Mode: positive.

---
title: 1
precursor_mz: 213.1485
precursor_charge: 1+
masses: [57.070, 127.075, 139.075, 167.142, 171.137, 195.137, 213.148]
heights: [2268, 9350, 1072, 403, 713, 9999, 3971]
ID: Fragments: 195.137 C12H19O2+, 139.075 C8H11O2+, 127.075 C7H11O2+, 57.070 C4H9+. The ion is C12H21O3+. Observed at 7.6 min.

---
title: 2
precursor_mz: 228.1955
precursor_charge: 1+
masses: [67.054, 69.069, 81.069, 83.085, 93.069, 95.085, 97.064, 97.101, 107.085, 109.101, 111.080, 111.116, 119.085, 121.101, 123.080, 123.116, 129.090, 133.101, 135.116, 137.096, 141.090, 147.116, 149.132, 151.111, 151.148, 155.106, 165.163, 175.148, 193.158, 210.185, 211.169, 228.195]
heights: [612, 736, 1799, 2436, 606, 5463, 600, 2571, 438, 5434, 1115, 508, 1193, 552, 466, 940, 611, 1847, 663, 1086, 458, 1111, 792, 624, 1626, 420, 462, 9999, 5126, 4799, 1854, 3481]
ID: The ion is C13H26NO2+. Observed at 7.2 min.

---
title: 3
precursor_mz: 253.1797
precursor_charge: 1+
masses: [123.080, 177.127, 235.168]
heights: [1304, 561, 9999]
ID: Fragment formulas: 235.168 C15H23O2+, 177.127 C12H17O+, 123.080 C8H11O+. C15H25O3+; most likely C15H24O3 as [M+H]+. No structure assigned. Observed at 7.3 min.

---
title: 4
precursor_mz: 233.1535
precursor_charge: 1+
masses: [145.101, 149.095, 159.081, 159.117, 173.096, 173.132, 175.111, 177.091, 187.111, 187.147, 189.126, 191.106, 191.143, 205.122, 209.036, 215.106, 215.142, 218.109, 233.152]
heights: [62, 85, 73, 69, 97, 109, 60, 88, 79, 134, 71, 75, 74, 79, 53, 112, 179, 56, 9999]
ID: Fragment formulas: 215.142 C15H19O+, 187.147 C14H19+, 177.091 C11H13O2+, 173.132 C13H17+, 173.096 C12H13O+, 149.095 C10H13O+. The ion is C15H21O2+. Observed at 7.4 min.

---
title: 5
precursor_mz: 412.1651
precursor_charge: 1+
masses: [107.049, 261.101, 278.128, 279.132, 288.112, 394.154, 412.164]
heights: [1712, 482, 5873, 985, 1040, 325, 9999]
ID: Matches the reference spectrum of Coelenteramide. Formula C25H21N3O3, ion [M+H]+, structure O=C(Cc1ccc(O)cc1)Nc1ncc(-c2ccc(O)cc2)nc1Cc1ccccc1. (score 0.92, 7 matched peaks). Observed at 6.8 min.

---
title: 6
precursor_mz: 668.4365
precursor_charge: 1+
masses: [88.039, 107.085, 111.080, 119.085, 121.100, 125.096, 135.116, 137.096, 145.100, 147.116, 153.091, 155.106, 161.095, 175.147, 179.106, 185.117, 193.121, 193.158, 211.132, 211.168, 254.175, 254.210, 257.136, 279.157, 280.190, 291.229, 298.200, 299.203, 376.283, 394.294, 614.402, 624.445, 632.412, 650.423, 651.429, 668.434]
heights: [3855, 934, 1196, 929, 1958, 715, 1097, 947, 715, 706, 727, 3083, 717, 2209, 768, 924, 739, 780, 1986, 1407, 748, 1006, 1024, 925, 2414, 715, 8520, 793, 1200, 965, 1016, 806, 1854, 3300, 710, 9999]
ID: Fragments: 650.423 C36H60NO9+, 298.200 C16H28NO4+, 155.106 C9H15O2+, 88.039 C3H6NO2+. The ion is C36H62NO10+. Observed at 7.2 min.

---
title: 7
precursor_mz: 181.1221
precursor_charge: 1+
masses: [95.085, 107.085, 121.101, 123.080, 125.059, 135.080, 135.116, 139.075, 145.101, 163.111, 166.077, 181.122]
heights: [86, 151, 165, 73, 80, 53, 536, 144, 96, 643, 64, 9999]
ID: Losses: H2O (water) to 163.111, CH2O2 (formic acid (or H2O + CO)) to 135.116. Level 2: Dihydroactinidiolide | C11H16O2 | [M+H]+ | CC1(C)CCCC2(C)OC(=O)C=C12. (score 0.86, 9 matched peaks). Observed at 6.8 min.

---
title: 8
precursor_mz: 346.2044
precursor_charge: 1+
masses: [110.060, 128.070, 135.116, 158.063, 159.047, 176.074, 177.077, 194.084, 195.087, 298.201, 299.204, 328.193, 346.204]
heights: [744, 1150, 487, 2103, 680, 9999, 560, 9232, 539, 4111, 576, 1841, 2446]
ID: Fragments: 194.084 C7H16NO3S+, 176.074 C7H14NO2S+. Best ion formula, uncertain: C17H32NO4S+. Observed at 7.1 min.

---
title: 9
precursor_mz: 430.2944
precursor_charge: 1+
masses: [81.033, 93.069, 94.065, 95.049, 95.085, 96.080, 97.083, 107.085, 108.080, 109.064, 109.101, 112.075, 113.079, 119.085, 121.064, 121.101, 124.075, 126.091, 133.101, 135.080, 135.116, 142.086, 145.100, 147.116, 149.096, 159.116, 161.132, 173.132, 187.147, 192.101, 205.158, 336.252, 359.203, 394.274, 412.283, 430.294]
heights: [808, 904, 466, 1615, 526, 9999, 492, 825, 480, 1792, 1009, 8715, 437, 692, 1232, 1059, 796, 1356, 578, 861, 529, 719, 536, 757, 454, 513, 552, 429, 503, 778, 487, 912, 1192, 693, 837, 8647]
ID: Assigned ions: 112.075 C6H10NO+, 96.080 C6H10N+. The ion is C26H40NO4+. Observed at 7.0 min.

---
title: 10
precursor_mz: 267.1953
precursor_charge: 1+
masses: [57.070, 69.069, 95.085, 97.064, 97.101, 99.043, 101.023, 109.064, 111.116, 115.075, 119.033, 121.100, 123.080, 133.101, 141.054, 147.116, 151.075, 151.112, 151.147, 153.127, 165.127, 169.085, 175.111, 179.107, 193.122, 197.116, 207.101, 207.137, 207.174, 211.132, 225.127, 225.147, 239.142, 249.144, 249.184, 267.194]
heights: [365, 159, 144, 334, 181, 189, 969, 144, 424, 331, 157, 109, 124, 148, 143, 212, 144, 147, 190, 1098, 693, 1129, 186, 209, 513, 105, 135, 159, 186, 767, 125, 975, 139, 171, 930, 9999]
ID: Fragments: 225.147 C13H21O3+, 169.085 C9H13O3+, 153.127 C10H17O+. The ion is C16H27O3+. Observed at 7.6 min.

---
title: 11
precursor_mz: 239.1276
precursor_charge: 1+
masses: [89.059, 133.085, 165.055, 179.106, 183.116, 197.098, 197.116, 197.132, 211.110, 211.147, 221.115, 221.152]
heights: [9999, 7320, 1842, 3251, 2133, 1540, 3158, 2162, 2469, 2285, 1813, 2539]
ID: Main product ions: 197.116 C11H17O3+, 179.106 C11H15O2+, 133.085 C6H13O3+, 89.059 C4H9O2+. The ion is C13H19O4+. Observed at 7.0 min.
Structure candidates for C13H18O4 [M+H]+, most likely first: 3-(2,3-dimethoxy-4,6-dimethylphenyl)propanoic acid, COc1c(C)cc(C)c(CCC(=O)O)c1OC 0.13; 3-(2,5-diethoxyphenyl)propanoic acid, CCOc1ccc(OCC)c(CCC(=O)O)c1 0.04; 3-(3,4-dimethoxy-2,5-dimethylphenyl)propanoic acid, COc1c(C)cc(CCC(=O)O)c(C)c1OC 0.03; none of these 0.80

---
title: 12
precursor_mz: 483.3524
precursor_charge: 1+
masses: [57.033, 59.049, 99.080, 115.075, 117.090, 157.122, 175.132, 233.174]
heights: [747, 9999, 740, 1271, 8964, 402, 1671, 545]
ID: Main product ions: 117.090 C6H13O2+, 59.049 C3H7O+. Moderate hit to PPG (8), CC(O)COC(C)COC(C)COC(C)COC(C)COC(C)COC(C)COC(C)CO; C24H50O9 as [M+H]+. The formula is firmer than the structure. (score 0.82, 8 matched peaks). Observed at 7.2 min.

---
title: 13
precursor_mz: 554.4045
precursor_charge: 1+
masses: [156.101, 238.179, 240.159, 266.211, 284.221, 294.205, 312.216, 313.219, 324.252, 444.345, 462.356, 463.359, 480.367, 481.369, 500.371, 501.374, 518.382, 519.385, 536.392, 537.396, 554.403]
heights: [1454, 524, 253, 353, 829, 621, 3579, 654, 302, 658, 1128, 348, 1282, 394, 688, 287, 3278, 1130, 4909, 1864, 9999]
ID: Peaks explained: 536.392 C31H54NO6+, 312.216 C17H30NO4+. C31H56NO7+; most likely C31H55NO7 as [M+H]+. No structure assigned. Observed at 7.2 min.

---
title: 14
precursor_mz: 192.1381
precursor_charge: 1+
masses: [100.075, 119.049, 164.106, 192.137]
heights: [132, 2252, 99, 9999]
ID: Assigned ions: 164.106 C10H14NO+, 119.049 C8H7O+, 100.075 C5H10NO+. The ion is C12H18NO+. Observed at 6.9 min.

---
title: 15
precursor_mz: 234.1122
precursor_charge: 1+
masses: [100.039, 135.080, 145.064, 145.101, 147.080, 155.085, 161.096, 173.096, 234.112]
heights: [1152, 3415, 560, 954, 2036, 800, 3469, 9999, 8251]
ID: Main product ions: 173.096 C12H13O+, 161.096 C11H13O+, 135.080 C9H11O+. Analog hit: Metaxalone | Cc1cc(C)cc(OCC2CNC(=O)O2)c1 | [M+H]+ | delta +12.0000 | +C. Likely C13H15NO3, observed as [M+H]+. The formula is firmer than the structure. Observed at 7.0 min.

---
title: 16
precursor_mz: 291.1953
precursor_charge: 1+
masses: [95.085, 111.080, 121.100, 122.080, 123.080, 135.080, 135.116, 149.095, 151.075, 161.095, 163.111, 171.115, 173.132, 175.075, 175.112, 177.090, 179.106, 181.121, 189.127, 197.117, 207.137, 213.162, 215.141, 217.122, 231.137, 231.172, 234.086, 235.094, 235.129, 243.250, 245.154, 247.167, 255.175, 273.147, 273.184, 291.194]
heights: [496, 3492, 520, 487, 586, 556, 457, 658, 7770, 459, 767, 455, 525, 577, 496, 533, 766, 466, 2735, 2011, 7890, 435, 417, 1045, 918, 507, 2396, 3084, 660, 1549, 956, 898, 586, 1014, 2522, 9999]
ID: Fragment formulas: 273.184 C18H25O2+, 207.137 C13H19O2+, 197.117 C11H17O3+, 189.127 C13H17O+, 151.075 C9H11O2+, 111.080 C7H11O+. The ion is C18H27O3+. Observed at 7.5 min.

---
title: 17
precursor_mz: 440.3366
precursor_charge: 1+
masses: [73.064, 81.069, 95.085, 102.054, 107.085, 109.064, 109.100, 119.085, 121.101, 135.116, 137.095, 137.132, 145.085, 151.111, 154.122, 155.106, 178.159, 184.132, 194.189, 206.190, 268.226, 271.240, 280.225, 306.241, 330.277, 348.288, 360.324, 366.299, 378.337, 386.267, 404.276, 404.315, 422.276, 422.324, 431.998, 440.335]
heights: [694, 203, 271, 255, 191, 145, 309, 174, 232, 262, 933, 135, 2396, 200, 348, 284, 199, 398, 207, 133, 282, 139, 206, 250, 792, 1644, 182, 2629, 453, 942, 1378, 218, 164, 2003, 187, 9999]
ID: Peaks explained: 422.324 C25H44NO4+, 366.299 C22H40NO3+, 348.288 C22H38NO2+, 145.085 C7H13O3+. The ion is C25H46NO5+. Observed at 7.0 min.

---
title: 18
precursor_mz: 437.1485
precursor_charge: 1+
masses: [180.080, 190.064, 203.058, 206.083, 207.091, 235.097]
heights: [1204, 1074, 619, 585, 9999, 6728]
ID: Assigned ions: 235.097 C14H11N4+, 207.091 C14H11N2+, 190.064 C14H8N+, 180.080 C13H10N+. Putatively Losartan carboxylic acid (C22H21ClN6O2, [M+H]+): CCCCc1nc(Cl)c(C(=O)O)n1Cc1ccc(-c2ccccc2-c2nn[nH]n2)cc1. Observed at 7.5 min.

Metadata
Source given for the study: environmental samples
MS platform: LTQ Orbitrap Elite
Run details: latitude and longitude as deposited: 32.58 N, 117.13 W; extract: PPL solid-phase extraction; material: seawater or river water; setting: surf zone; site: Imperial Beach; method: LC-MS/MS positive mode, LTQ Orbitrap Elite
Data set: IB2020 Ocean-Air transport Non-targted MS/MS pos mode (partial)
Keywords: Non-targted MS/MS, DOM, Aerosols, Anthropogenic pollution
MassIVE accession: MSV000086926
